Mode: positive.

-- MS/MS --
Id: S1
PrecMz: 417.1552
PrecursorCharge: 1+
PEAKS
#1 167.070 ... 100 <C9H11O3+>
#2 173.060 ... 14 <C11H9O2+>
#3 181.050 ... 71 <C9H9O4+>
#4 191.070 ... 35 <C11H11O3+>
#5 195.065 ... 3
#6 205.087 ... 5 <C12H13O3+>
#7 233.081 ... 15 <C13H13O4+>
#8 235.097 ... 8 <C13H15O4+>
#9 381.134 ... 3
#10 385.128 ... 3
#11 387.143 ... 20 <C21H23O7+ (CH2O lost)>
#12 417.154 ... 36 <C22H25O8+ (precursor)>
Call: The ion is C22H25O8+. Class: Furanoid lignans. RT = 5.1 min

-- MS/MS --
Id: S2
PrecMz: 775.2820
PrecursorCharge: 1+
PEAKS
#1 85.029 ... 6 <C4H5O2+>
#2 137.060 ... 11 <C8H9O2+>
#3 167.070 ... 55 <C9H11O3+>
#4 173.060 ... 11 <C11H9O2+>
#5 179.071 ... 5 <C10H11O3+>
#6 181.049 ... 45 <C9H9O4+>
#7 189.805 ... 5
#8 205.086 ... 9 <C12H13O3+>
#9 219.064 ... 6
#10 221.080 ... 5
#11 233.081 ... 17 <C13H13O4+>
#12 235.096 ... 20 <C13H15O4+>
#13 357.133 ... 34 <C20H21O6+>
#14 385.128 ... 100 <C21H21O7+>
#15 387.142 ... 15 <C21H23O7+>
#16 417.155 ... 28 <C22H25O8+>
#17 504.738 ... 5
#18 613.229 ... 24 <C32H37O12+>
#19 648.660 ... 6
#20 747.277 ... 6
#21 775.281 ... 31 <C38H47O17+ (precursor)>
Call: The ion is C38H47O17+. Class: Lignan glycosides. RT = 5.1 min

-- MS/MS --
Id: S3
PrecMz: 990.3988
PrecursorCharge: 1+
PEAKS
#1 137.060 ... 17 <C8H9O2+>
#2 147.044 ... 7 <C9H7O2+>
#3 163.075 ... 10 <C10H11O2+>
#4 167.070 ... 60 <C9H11O3+>
#5 173.061 ... 7 <C11H9O2+>
#6 179.070 ... 25 <C10H11O3+>
#7 181.050 ... 62 <C9H9O4+>
#8 191.070 ... 65 <C11H11O3+>
#9 205.086 ... 21 <C12H13O3+>
#10 219.102 ... 8 <C13H15O3+>
#11 233.081 ... 18 <C13H13O4+>
#12 235.096 ... 19 <C13H15O4+>
#13 247.097 ... 7 <C14H15O4+>
#14 263.092 ... 24 <C14H15O5+>
#15 297.112 ... 8 <C18H17O4+>
#16 357.134 ... 17 <C20H21O6+>
#17 385.082 ... 7 <C9H21O16+>
#18 385.128 ... 75 <C21H21O7+>
#19 387.143 ... 21 <C21H23O7+>
#20 399.145 ... 8 <C22H23O7+>
#21 415.138 ... 9 <C22H23O8+>
#22 416.146 ... 22 <C22H24O8+•>
#23 417.154 ... 100 <C22H25O8+>
#24 565.207 ... 86 <C31H33O10+>
#25 577.206 ... 12 <C32H33O10+>
#26 595.216 ... 9 <C32H35O11+>
#27 613.228 ... 49 <C32H37O12+>
#28 775.282 ... 75 <C38H47O17+>
Call: Likely formula C48H60O21 ([M+NH4]+, ion C48H64NO21+). Class: Lignan glycosides. RT = 5.1 min

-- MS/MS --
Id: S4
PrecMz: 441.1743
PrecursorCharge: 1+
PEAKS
#1 193.120 ... 2
#2 289.051 ... 3
#3 355.172 ... 6 <C16H28NaO7+ (C3H2O3 lost)>
#4 397.183 ... 48 <C18H30NaO8+ (CO2 lost)>
#5 441.173 ... 100 <C19H30NaO10+ (precursor)>
Call: Likely formula C19H30O10 ([M+Na]+, ion C19H30NaO10+). RT = 5.2 min

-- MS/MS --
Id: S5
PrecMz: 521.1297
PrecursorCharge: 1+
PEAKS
#1 153.018 ... 14 <C7H5O4+>
#2 171.029 ... 11 <C7H7O5+>
#3 273.076 ... 100 <C15H13O5+>
Call: The ion is C24H25O13+. Class: Flavonoids. RT = 5.2 min

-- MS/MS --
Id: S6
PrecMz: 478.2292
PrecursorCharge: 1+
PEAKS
#1 69.034 ... 11 <C4H5O+>
#2 81.034 ... 8 <C5H5O+>
#3 85.029 ... 55 <C4H5O2+>
#4 87.008 ... 12 <C3H3O3+>
#5 93.070 ... 7 <C7H9+>
#6 97.029 ... 23 <C5H5O2+>
#7 99.045 ... 8 <C5H7O2+>
#8 105.019 ... 52 <C3H5O4+>
#9 109.029 ... 25 <C6H5O2+>
#10 125.060 ... 12 <C7H9O2+>
#11 127.039 ... 65 <C6H7O3+>
#12 133.101 ... 8 <C10H13+>
#13 135.117 ... 74 <C10H15+>
#14 139.075 ... 14 <C8H11O2+>
#15 145.050 ... 33 <C6H9O4+>
#16 149.132 ... 8 <C11H17+>
#17 159.029 ... 11 <C6H7O5+>
#18 159.117 ... 6 <C12H15+>
#19 177.127 ... 24 <C12H17O+>
#20 189.039 ... 7 <C7H9O6+>
#21 193.123 ... 6 <C12H17O2+>
#22 195.138 ... 100 <C12H19O2+>
#23 217.122 ... 6 <C14H17O2+>
#24 231.050 ... 30 <C9H11O7+>
#25 235.133 ... 9 <C14H19O3+>
#26 285.148 ... 12 <C18H21O3+>
#27 303.159 ... 11 <C18H23O4+>
#28 407.171 ... 18 <C21H27O8+ (H9NO3 lost)>
Call: Likely formula C21H32O11 ([M+NH4]+, ion C21H36NO11+). RT = 5.3 min.
Structure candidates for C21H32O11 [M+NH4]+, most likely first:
12% CCC=CCC1C(CC(=O)O)CCC1OC1OC(COC(=O)CC(=O)O)C(O)C(O)C1O (in silico)
88% something else

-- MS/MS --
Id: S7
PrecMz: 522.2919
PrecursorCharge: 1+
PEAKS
#1 71.050 ... 17 <C4H7O+>
#2 121.101 ... 53 <C9H13+>
#3 137.096 ... 100 <C9H13O+>
#4 193.159 ... 70 <C13H21O+>
Call: Likely formula C24H40O11 ([M+NH4]+, ion C24H44NO11+). RT = 5.3 min

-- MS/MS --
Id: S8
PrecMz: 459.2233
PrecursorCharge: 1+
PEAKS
#1 109.102 ... 3
#2 111.081 ... 3
#3 119.086 ... 4 <C9H11+>
#4 121.101 ... 3
#5 127.039 ... 6 <C6H7O3+>
#6 133.101 ... 3
#7 135.117 ... 4 <C10H15+>
#8 137.096 ... 5 <C9H13O+>
#9 175.148 ... 16 <C13H19+>
#10 193.159 ... 19 <C13H21O+>
#11 211.169 ... 100 <C13H23O2+>
Call: The ion is C22H35O10+. RT = 5.3 min

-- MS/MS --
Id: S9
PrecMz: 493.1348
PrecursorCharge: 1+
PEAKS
#1 65.052 ... 4
#2 81.034 ... 4
#3 83.086 ... 4 <C6H11+>
#4 85.029 ... 20 <C4H5O2+>
#5 87.009 ... 5 <C3H3O3+>
#6 88.876 ... 4
#7 91.055 ... 100 <C7H7+>
#8 97.029 ... 27 <C5H5O2+>
#9 99.045 ... 5 <C5H7O2+>
#10 105.019 ... 14 <C3H5O4+>
#11 109.029 ... 9 <C6H5O2+>
#12 127.039 ... 32 <C6H7O3+>
#13 132.829 ... 4
#14 145.050 ... 12 <C6H9O4+>
#15 159.029 ... 9 <C6H7O5+>
Call: The ion is C23H25O12+. RT = 5.4 min

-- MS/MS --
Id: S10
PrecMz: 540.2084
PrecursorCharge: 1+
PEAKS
#1 69.034 ... 14 <C4H5O+>
#2 85.029 ... 14 <C4H5O2+>
#3 87.045 ... 29 <C4H7O2+>
#4 91.055 ... 100 <C7H7+>
#5 97.029 ... 29 <C5H5O2+>
#6 107.049 ... 32 <C7H7O+>
#7 115.039 ... 68 <C5H7O3+>
#8 127.039 ... 4 <C6H7O3+>
#9 133.050 ... 69 <C5H9O4+>
#10 145.050 ... 5 <C6H9O4+>
#11 229.087 ... 5 <C14H13O3+>
Call: Likely formula C25H30O12 ([M+NH4]+, ion C25H34NO12+). Class: Benzene and substituted derivatives. RT = 5.5 min

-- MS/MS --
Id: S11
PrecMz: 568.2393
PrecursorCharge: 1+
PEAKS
#1 69.034 ... 13 <C4H5O+>
#2 85.029 ... 10 <C4H5O2+>
#3 87.045 ... 24 <C4H7O2+>
#4 91.055 ... 100 <C7H7+>
#5 97.029 ... 22 <C5H5O2+>
#6 115.039 ... 59 <C5H7O3+>
#7 133.050 ... 50 <C5H9O4+>
#8 145.050 ... 3
#9 229.086 ... 7 <C14H13O3+>
Call: Likely formula C27H34O12 ([M+NH4]+, ion C27H38NO12+). RT = 5.5 min

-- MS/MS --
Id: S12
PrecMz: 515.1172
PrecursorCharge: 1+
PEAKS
#1 91.055 ... 2 <C7H7+>
#2 97.029 ... 3 <C5H5O2+>
#3 131.047 ... 3 <C7H8NaO+>
#4 159.005 ... 2 <C7H4NaO3+>
#5 167.033 ... 3
#6 176.008 ... 2
#7 177.015 ... 2 <C7H6NaO4+>
#8 185.043 ... 2 <C6H10NaO5+>
#9 221.080 ... 6 <C12H13O4+>
#10 223.073 ... 4 <C13H12NaO2+>
#11 227.052 ... 5 <C8H12NaO6+>
#12 245.064 ... 5 <C8H14NaO7+>
#13 249.052 ... 21 <C14H10NaO3+>
#14 253.032 ... 2 <C9H10NaO7+>
#15 267.036 ... 2 <C8H11O10+>
#16 267.063 ... 26 <C14H12NaO4+>
#17 271.042 ... 21 <C9H12NaO8+>
#18 289.053 ... 17 <C9H14NaO9+>
#19 321.057 ... 1
#20 361.088 ... 1
#21 363.068 ... 7 <C15H16NaO9+>
#22 389.048 ... 5 <C16H14NaO10+>
#23 407.058 ... 14 <C16H16NaO11+>
#24 427.138 ... 3
#25 429.114 ... 7 <C20H22NaO9+ (C3H2O3 lost)>
#26 471.126 ... 39 <C22H24NaO10+ (CO2 lost)>
#27 515.116 ... 100 <C23H24NaO12+ (precursor)>
Call: Likely formula C23H24O12 ([M+Na]+, ion C23H24NaO12+). RT = 5.6 min.
Structure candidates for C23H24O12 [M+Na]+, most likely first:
16% O=C(O)CC(=O)OCC1OC(Oc2cccc(O)c2C(=O)OCc2ccccc2)C(O)C(O)C1O (in silico)
84% something else

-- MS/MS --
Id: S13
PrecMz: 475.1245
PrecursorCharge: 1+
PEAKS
#1 91.055 ... 100 <C7H7+>
#2 97.029 ... 3
#3 129.018 ... 3
#4 191.034 ... 8 <C10H7O4+>
#5 203.034 ... 4
#6 233.044 ... 11 <C12H9O5+>
#7 239.070 ... 3
#8 245.044 ... 6 <C13H9O5+>
#9 257.081 ... 6 <C15H13O4+>
#10 269.082 ... 5 <C16H13O4+>
#11 293.081 ... 46 <C18H13O4+>
#12 311.091 ... 21 <C18H15O5+>
#13 317.081 ... 7 <C20H13O4+>
#14 323.091 ... 6 <C19H15O5+>
#15 335.091 ... 74 <C20H15O5+>
#16 353.102 ... 23 <C20H17O6+>
#17 371.112 ... 3
#18 421.092 ... 5 <C23H17O8+ (3 H2O lost)>
#19 439.102 ... 13 <C23H19O9+ (2 H2O lost)>
#20 457.111 ... 8 <C23H21O10+ (H2O lost)>
Call: Tentative composition C23H23O11+. RT = 5.6 min

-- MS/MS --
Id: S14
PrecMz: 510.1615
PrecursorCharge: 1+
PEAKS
#1 69.034 ... 4 <C4H5O+>
#2 85.029 ... 22 <C4H5O2+>
#3 91.055 ... 100 <C7H7+>
#4 97.029 ... 20 <C5H5O2+>
#5 99.044 ... 4 <C5H7O2+>
#6 105.019 ... 10 <C3H5O4+>
#7 109.029 ... 8 <C6H5O2+>
#8 127.039 ... 28 <C6H7O3+>
#9 145.049 ... 18 <C6H9O4+>
#10 159.029 ... 11 <C6H7O5+>
#11 167.035 ... 3
#12 179.034 ... 3
#13 233.045 ... 3
#14 245.044 ... 8 <C13H9O5+>
#15 245.081 ... 3
#16 263.056 ... 4
#17 269.081 ... 22 <C16H13O4+>
#18 293.080 ... 14
#19 311.092 ... 8 <C18H15O5+>
#20 317.081 ... 4
#21 335.091 ... 31 <C20H15O5+>
#22 353.102 ... 14 <C20H17O6+>
#23 439.104 ... 7 <C23H19O9+ (H9NO3 lost)>
#24 457.112 ... 5 <C23H21O10+ (2 H2O + NH3 lost)>
Call: Likely formula C23H24O12 ([M+NH4]+, ion C23H28NO12+). Class: Organooxygen compounds. RT = 5.6 min

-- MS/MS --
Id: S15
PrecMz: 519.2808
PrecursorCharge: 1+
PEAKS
#1 55.055 ... 6 <C4H7+>
#2 66.028 ... 6
#3 69.034 ... 11 <C4H5O+>
#4 82.874 ... 6
#5 83.086 ... 9 <C6H11+>
#6 85.029 ... 13 <C4H5O2+>
#7 97.102 ... 15 <C7H13+>
#8 99.045 ... 10 <C5H7O2+>
#9 109.029 ... 26 <C6H5O2+>
#10 109.101 ... 6 <C8H13+>
#11 111.117 ... 8 <C8H15+>
#12 127.039 ... 100 <C6H7O3+>
#13 135.117 ... 7 <C10H15+>
#14 137.133 ... 8 <C10H17+>
#15 177.926 ... 6
#16 213.040 ... 9 <C9H9O6+>
#17 217.196 ... 15 <C16H25+>
#18 231.050 ... 15 <C9H11O7+>
#19 235.205 ... 13 <C16H27O+>
#20 253.215 ... 10
#21 302.964 ... 8
#22 361.024 ... 7
Call: Likely formula C25H42O11 ([M+H]+, ion C25H43O11+). RT = 5.7 min

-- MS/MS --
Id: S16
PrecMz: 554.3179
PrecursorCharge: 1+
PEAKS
#1 69.071 ... 4 <C5H9+>
#2 81.071 ... 5 <C6H9+>
#3 83.086 ... 9 <C6H11+>
#4 85.029 ... 14 <C4H5O2+>
#5 95.086 ... 6 <C7H11+>
#6 97.029 ... 4 <C5H5O2+>
#7 97.102 ... 18 <C7H13+>
#8 105.019 ... 13 <C3H5O4+>
#9 109.029 ... 8 <C6H5O2+>
#10 109.101 ... 5 <C8H13+>
#11 111.117 ... 12 <C8H15+>
#12 121.102 ... 6 <C9H13+>
#13 125.133 ... 6 <C9H17+>
#14 127.039 ... 27 <C6H7O3+>
#15 135.117 ... 8 <C10H15+>
#16 145.050 ... 7 <C6H9O4+>
#17 147.117 ... 4 <C11H15+>
#18 151.148 ... 4 <C11H19+>
#19 153.127 ... 4
#20 161.132 ... 4
#21 165.127 ... 5 <C11H17O+>
#22 179.143 ... 6 <C12H19O+>
#23 217.195 ... 30 <C16H25+>
#24 231.050 ... 10 <C9H11O7+>
#25 235.205 ... 52 <C16H27O+>
#26 253.216 ... 100 <C16H29O2+>
#27 271.227 ... 51 <C16H31O3+>
#28 289.236 ... 6
Call: Likely formula C25H44O12 ([M+NH4]+, ion C25H48NO12+). RT = 5.7 min

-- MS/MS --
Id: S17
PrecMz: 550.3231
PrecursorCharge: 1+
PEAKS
#1 69.034 ... 11 <C4H5O+>
#2 85.029 ... 13 <C4H5O2+>
#3 87.045 ... 17 <C4H7O2+>
#4 95.086 ... 6 <C7H11+>
#5 97.029 ... 31 <C5H5O2+>
#6 115.039 ... 100 <C5H7O3+>
#7 124.100 ... 4
#8 127.039 ... 5 <C6H7O3+>
#9 133.050 ... 98 <C5H9O4+>
#10 137.132 ... 5 <C10H17+>
#11 145.049 ... 15 <C6H9O4+>
#12 147.117 ... 7 <C11H15+>
#13 150.076 ... 12 <C5H12NO4+>
#14 161.045 ... 5 <C6H9O5+>
#15 163.060 ... 10 <C6H11O5+>
#16 186.778 ... 4
#17 193.195 ... 7 <C14H25+>
#18 203.179 ... 56 <C15H23+>
#19 221.190 ... 52 <C15H25O+>
#20 239.095 ... 10 <C15H13NO2+•>
#21 241.070 ... 6 <C11H13O6+>
#22 259.081 ... 15 <C11H15O7+>
#23 277.093 ... 6 <C11H17O8+>
#24 295.102 ... 36 <C11H19O9+>
#25 317.210 ... 6
#26 335.219 ... 9
#27 353.231 ... 8 <C20H33O5+>
#28 383.196 ... 4
Call: Likely formula C26H44O11 ([M+NH4]+, ion C26H48NO11+). RT = 5.7 min

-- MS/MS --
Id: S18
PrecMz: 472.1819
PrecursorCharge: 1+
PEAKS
#1 69.034 ... 5 <C4H5O+>
#2 73.029 ... 3
#3 85.029 ... 56 <C4H5O2+>
#4 87.008 ... 10 <C3H3O3+>
#5 97.029 ... 38 <C5H5O2+>
#6 99.045 ... 11 <C5H7O2+>
#7 105.018 ... 55 <C3H5O4+>
#8 105.034 ... 9 <C7H5O+>
#9 109.029 ... 25 <C6H5O2+>
#10 115.909 ... 3
#11 123.044 ... 5 <C7H7O2+>
#12 127.039 ... 100 <C6H7O3+>
#13 145.050 ... 65 <C6H9O4+>
#14 147.044 ... 6 <C9H7O2+>
#15 159.028 ... 23 <C6H7O5+>
#16 189.091 ... 6 <C12H13O2+>
#17 213.039 ... 4 <C9H9O6+>
#18 231.050 ... 27 <C9H11O7+>
#19 233.887 ... 3
#20 249.060 ... 6 <C9H13O8+>
#21 315.107 ... 4
Call: Likely formula C21H26O11 ([M+NH4]+, ion C21H30NO11+). RT = 5.7 min

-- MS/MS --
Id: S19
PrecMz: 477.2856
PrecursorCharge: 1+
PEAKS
#1 81.034 ... 12 <C5H5O+>
#2 83.086 ... 10 <C6H11+>
#3 97.102 ... 15 <C7H13+>
#4 107.086 ... 11 <C8H11+>
#5 109.102 ... 8 <C8H13+>
#6 121.065 ... 9 <C8H9O+>
#7 125.096 ... 22 <C8H13O+>
#8 151.075 ... 17 <C9H11O2+>
#9 153.091 ... 13 <C9H13O2+>
#10 171.102 ... 10 <C9H15O3+>
#11 171.116 ... 10
#12 175.112 ... 10 <C12H15O+>
#13 189.112 ... 24 <C9H17O4+>
#14 193.122 ... 28 <C12H17O2+>
#15 205.122 ... 9 <C13H17O2+>
#16 215.144 ... 8 <C15H19O+>
#17 233.154 ... 11 <C15H21O2+>
#18 267.159 ... 19 <C15H23O4+>
#19 273.148 ... 19 <C17H21O3+>
#20 291.161 ... 9
#21 339.232 ... 14 <C23H31O2+>
#22 349.217 ... 19 <C24H29O2+>
#23 357.242 ... 19 <C23H33O3+>
#24 367.228 ... 59 <C24H31O3+>
#25 385.236 ... 100 <C24H33O4+ (C3H8O3 lost)>
#26 403.247 ... 36 <C24H35O5+ (C3H6O2 lost)>
#27 459.274 ... 76 <C27H39O6+ (H2O lost)>
#28 477.287 ... 43 <C27H41O7+ (precursor)>
Call: The ion is C27H41O7+. RT = 6.0 min

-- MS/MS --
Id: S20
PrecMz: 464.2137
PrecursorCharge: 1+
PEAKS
#1 55.055 ... 5 <C4H7+>
#2 81.034 ... 4 <C5H5O+>
#3 83.086 ... 22 <C6H11+>
#4 85.029 ... 8 <C4H5O2+>
#5 99.044 ... 70 <C5H7O2+>
#6 105.018 ... 5 <C3H5O4+>
#7 117.055 ... 100 <C5H9O3+>
#8 127.039 ... 6 <C6H7O3+>
#9 145.050 ... 3
#10 199.133 ... 4
Call: Likely formula C20H30O11 ([M+NH4]+, ion C20H34NO11+). Class: Saccharolipids. RT = 6.0 min

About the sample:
Species: Coffea arabica
MS platform: Orbitrap Fusion
Material: leaf
Setting: botanical garden, adult live plants
Study: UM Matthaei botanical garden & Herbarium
